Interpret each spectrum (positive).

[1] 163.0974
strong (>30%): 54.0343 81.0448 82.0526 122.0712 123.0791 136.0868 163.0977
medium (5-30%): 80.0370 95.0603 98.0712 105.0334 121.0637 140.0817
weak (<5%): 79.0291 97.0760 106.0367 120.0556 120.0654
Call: Composition C8H11N4+; not identified further. It comes off at 12.0 min.
Peaks:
m/z 163.0977 C8H11N4+ (precursor)
m/z 136.0868 C7H10N3+
m/z 123.0791 C6H9N3+•
m/z 122.0712 C6H8N3+
m/z 121.0637 C6H7N3+•
m/z 98.0712 C4H8N3+
m/z 97.0760 C5H9N2+
m/z 95.0603 C5H7N2+
m/z 81.0448 C4H5N2+
m/z 80.0370 C4H4N2+•
m/z 54.0343 C3H4N+

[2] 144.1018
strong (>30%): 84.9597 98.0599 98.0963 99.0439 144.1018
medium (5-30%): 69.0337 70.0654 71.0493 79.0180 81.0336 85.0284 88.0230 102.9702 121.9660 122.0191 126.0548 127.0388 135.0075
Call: Composition C7H14NO2+; not identified further. It comes off at 10.1 min.
Peaks:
m/z 144.1018 C7H14NO2+ (precursor)
m/z 99.0439 C5H7O2+
m/z 98.0963 C6H12N+
m/z 98.0599 C5H8NO+
m/z 85.0284 C4H5O2+
m/z 81.0336 C5H5O+
m/z 79.0180 C5H3O+
m/z 71.0493 C4H7O+
m/z 70.0654 C4H8N+
m/z 69.0337 C4H5O+

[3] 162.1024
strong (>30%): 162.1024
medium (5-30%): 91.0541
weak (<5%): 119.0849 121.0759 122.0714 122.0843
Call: Composition C9H12N3+; not identified further. It comes off at 11.3 min.
Peaks:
m/z 162.1024 C9H12N3+ (precursor)
m/z 122.0843 C7H10N2+•
m/z 122.0714 C6H8N3+
m/z 121.0759 C7H9N2+
m/z 91.0541 C7H7+

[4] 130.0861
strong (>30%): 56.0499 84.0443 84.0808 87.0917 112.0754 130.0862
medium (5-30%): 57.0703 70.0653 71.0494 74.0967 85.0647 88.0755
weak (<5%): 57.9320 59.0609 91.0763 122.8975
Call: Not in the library, but it fragments like 5-propyloxolan-2-one (CCCC1CCC(=O)O1) offset by +0.9952 = +N -CH. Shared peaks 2, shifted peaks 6. Formula C6H11NO2, [M+H]+. The formula is firmer than the structure. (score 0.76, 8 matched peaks). It comes off at 12.0 min.
Peaks:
m/z 130.0862 C6H12NO2+ (precursor)
m/z 112.0754 C6H10NO+
m/z 88.0755 C4H10NO+
m/z 84.0808 C5H10N+
m/z 84.0443 C4H6NO+
m/z 71.0494 C4H7O+
m/z 70.0653 C4H8N+
m/z 56.0499 C3H6N+

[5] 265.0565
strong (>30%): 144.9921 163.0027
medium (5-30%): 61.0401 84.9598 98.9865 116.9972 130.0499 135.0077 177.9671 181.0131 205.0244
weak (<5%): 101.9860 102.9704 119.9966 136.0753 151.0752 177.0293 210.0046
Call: Unknown. It comes off at 7.7 min.

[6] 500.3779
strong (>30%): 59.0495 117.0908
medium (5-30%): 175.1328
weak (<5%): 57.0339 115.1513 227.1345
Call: [M+NH4]+ of C24H50O9: PPG (8), CC(O)COC(C)COC(C)COC(C)COC(C)COC(C)COC(C)COC(C)CO, or an isomer much like it. Class: Organooxygen compounds. It comes off at 10.3 min.
Structure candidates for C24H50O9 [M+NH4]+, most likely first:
36% PPG (8), CC(O)COC(C)COC(C)COC(C)COC(C)COC(C)COC(C)COC(C)CO
6% CC(O)COC(C)COC(C)COC(C)COCC(C)OCC(C)OCC(C)OCC(C)O
58% something else
Peaks:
m/z 175.1328 C9H19O3+
m/z 117.0908 C6H13O2+
m/z 59.0495 C3H7O+

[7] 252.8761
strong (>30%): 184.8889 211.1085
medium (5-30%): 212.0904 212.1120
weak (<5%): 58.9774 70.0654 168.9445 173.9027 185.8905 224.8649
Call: Unassigned. It comes off at 5.9 min.

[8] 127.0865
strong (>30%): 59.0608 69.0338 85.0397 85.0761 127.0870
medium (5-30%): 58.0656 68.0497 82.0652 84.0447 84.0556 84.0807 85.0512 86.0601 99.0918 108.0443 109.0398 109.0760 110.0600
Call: Composition C6H11N2O+; not identified further. It comes off at 5.9 min.
Peaks:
m/z 127.0870 C6H11N2O+ (precursor)
m/z 110.0600 C6H8NO+
m/z 109.0760 C6H9N2+
m/z 99.0918 C5H11N2+
m/z 86.0601 C4H8NO+
m/z 85.0761 C4H9N2+
m/z 85.0397 C3H5N2O+
m/z 84.0807 C5H10N+
m/z 84.0447 C4H6NO+
m/z 82.0652 C5H8N+
m/z 69.0338 C4H5O+
m/z 68.0497 C4H6N+
m/z 59.0608 C2H7N2+
m/z 58.0656 C3H8N+

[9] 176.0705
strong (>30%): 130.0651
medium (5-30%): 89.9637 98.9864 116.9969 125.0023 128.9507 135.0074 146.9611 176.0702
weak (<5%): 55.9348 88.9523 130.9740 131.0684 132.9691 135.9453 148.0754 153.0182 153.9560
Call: Ion C10H10NO2+, likely [M+H]+ of C10H9NO2; structure open. It comes off at 8.4 min.
Structure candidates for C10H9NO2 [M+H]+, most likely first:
37% Indole-3-acetic acid, O=C(O)Cc1c[nH]c2ccccc12
63% something else
Peaks:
m/z 176.0702 C10H10NO2+ (precursor)
m/z 130.0651 C9H8N+

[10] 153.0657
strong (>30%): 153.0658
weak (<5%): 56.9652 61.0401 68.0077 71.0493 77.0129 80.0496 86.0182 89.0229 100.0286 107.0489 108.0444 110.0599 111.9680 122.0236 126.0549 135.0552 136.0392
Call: Composition C7H9N2O2+; not identified further. It comes off at 10.1 min.
Peaks:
m/z 153.0658 C7H9N2O2+ (precursor)
m/z 136.0392 C7H6NO2+
m/z 135.0552 C7H7N2O+
m/z 126.0549 C6H8NO2+
m/z 122.0236 C6H4NO2+
m/z 110.0599 C6H8NO+
m/z 108.0444 C6H6NO+
m/z 80.0496 C5H6N+
m/z 77.0129 C4HN2+
m/z 71.0493 C4H7O+

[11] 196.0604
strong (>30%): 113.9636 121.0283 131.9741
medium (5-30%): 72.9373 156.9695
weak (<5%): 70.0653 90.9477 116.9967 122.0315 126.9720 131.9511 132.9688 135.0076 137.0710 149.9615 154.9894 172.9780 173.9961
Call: Composition C9H10NO4+; not identified further. It comes off at 10.2 min.
Peaks:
m/z 121.0283 C7H5O2+

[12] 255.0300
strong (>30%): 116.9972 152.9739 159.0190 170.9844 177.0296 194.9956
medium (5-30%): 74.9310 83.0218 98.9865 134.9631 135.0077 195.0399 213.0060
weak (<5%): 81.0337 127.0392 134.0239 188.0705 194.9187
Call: Not annotated. It comes off at 8.0 min.

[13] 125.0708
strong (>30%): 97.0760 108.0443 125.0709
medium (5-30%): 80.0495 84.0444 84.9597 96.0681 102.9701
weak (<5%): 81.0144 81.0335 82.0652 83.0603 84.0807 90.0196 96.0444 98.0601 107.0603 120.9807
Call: Composition C6H9N2O+; not identified further. It comes off at 10.0 min.
Peaks:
m/z 125.0709 C6H9N2O+ (precursor)
m/z 108.0443 C6H6NO+
m/z 107.0603 C6H7N2+
m/z 98.0601 C5H8NO+
m/z 97.0760 C5H9N2+
m/z 96.0444 C5H6NO+
m/z 84.0444 C4H6NO+
m/z 83.0603 C4H7N2+
m/z 82.0652 C5H8N+
m/z 81.0335 C5H5O+
m/z 80.0495 C5H6N+

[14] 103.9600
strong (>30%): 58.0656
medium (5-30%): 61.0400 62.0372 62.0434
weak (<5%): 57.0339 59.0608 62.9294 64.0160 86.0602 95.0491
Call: Unassigned. It comes off at 11.3 min.

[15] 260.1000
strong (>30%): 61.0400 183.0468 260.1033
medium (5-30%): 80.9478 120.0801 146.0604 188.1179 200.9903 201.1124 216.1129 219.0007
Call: Unassigned. It comes off at 8.6 min.

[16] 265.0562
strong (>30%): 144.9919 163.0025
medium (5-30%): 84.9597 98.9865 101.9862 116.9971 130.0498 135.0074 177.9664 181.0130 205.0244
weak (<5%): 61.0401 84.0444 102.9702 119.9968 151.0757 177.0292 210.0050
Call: Not annotated. It comes off at 8.5 min.

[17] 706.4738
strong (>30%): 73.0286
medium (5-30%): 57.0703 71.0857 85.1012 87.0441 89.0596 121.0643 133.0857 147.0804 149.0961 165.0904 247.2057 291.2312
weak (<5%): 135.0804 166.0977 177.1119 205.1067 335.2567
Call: Ion C36H68NO12+, likely [M+NH4]+ of C36H64O12; structure open. It comes off at 10.6 min.
Structure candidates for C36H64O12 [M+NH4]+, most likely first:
15% CCCCCCCCCc1ccc(OCCOCCOCCOCCOCCOCCOCCOCCOCCOCCOC=O)cc1 (in silico)
8% CCCCCCCCCc1ccc(OCCOCCOCCOCCOCCOCCOCCOCCOCCOCC(=O)OC)cc1
7% CCCCCCCCCc1ccc(OCCOCCOCCOCCOCCOCCOCCOCCOCCOCCC(=O)O)cc1
70% something else
Peaks:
m/z 291.2312 C19H31O2+
m/z 247.2057 C17H27O+
m/z 205.1067 C9H17O5+
m/z 165.0904 C10H13O2+
m/z 149.0961 C10H13O+
m/z 147.0804 C10H11O+
m/z 133.0857 C6H13O3+
m/z 121.0643 C8H9O+
m/z 89.0596 C4H9O2+
m/z 87.0441 C4H7O2+
m/z 85.1012 C6H13+
m/z 73.0286 C3H5O2+
m/z 71.0857 C5H11+
m/z 57.0703 C4H9+

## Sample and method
Instrument: Q Exactive
Study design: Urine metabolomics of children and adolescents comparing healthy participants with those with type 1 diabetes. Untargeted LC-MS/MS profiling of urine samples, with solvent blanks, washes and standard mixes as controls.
Run type: blank
Method: C18 RP-UHPLC positive mode, Q Exactive
Data set: SEED Grants - - Urine
